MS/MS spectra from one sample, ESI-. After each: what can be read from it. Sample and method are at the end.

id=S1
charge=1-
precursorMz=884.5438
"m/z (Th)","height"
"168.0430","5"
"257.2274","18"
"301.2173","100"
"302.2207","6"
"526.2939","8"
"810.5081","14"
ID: [M+CH3COO]- of PC 20:5_20:5, C48H76NO8P (rule-based lipid annotation). It comes off at 397 s. Energy setting: 30.
Annotated peaks: 810.5081 C47H73NO8P- | 526.2939 C27H45NO7P- | 301.2173 C20H29O2- | 257.2274 C19H29- | 168.0430 C4H11NO4P-

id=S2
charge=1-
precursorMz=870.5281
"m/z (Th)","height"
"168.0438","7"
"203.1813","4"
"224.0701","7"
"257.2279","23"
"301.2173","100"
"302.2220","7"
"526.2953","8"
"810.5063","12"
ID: Head-group and chain ions give phosphatidylcholine: PC 20:5_20:5, C48H76NO8P, [M+HCOO]-. It comes off at 398 s. Energy setting: 30.
Annotated peaks: 810.5063 C47H73NO8P- | 526.2953 C27H45NO7P- | 301.2173 C20H29O2- | 257.2279 C19H29- | 224.0701 C7H15NO5P- | 203.1813 C15H23- | 168.0438 C4H11NO4P-

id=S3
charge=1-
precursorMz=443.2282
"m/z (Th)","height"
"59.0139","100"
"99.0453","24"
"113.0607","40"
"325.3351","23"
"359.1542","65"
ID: Ion formula C22H35O9-; adduct and structure open. Another ion of the same compound would help confirm this. Estimated probability 0.90. It comes off at 399 s. Energy setting: 30.
Annotated peaks: 113.0607 C6H9O2- | 99.0453 C5H7O2- | 59.0139 C2H3O2-

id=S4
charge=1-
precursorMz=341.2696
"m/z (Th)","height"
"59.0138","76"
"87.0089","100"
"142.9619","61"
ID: Ion formula C20H37O4-; adduct and structure open. Estimated probability 0.90. It comes off at 399 s. Energy setting: 30.
Annotated peaks: 87.0089 C3H3O3- | 59.0138 C2H3O2-

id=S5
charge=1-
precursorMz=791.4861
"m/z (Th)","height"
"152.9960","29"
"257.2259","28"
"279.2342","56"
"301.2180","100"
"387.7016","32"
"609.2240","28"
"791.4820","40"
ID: [M-H]- of PG 18:2_20:5, C44H73O10P (rule-based lipid annotation). It comes off at 403 s. Energy setting: 30.
Annotated peaks: 791.4820 C44H72O10P- (precursor) | 301.2180 C20H29O2- | 152.9960 C3H6O5P-

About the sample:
Organism: Caenorhabditis elegans
MS platform: Thermo Orbitrap ID-X Tribrid
Study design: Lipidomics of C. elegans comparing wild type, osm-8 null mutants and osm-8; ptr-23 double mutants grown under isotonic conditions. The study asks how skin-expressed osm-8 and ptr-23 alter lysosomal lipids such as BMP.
Medium: NGM plates with OP50, 51 mM NaCl
Genotype: wild type
Method: negative mode lipidomics, C18
Time: day 1 adult
Material: whole worms (day 1 adults)
Data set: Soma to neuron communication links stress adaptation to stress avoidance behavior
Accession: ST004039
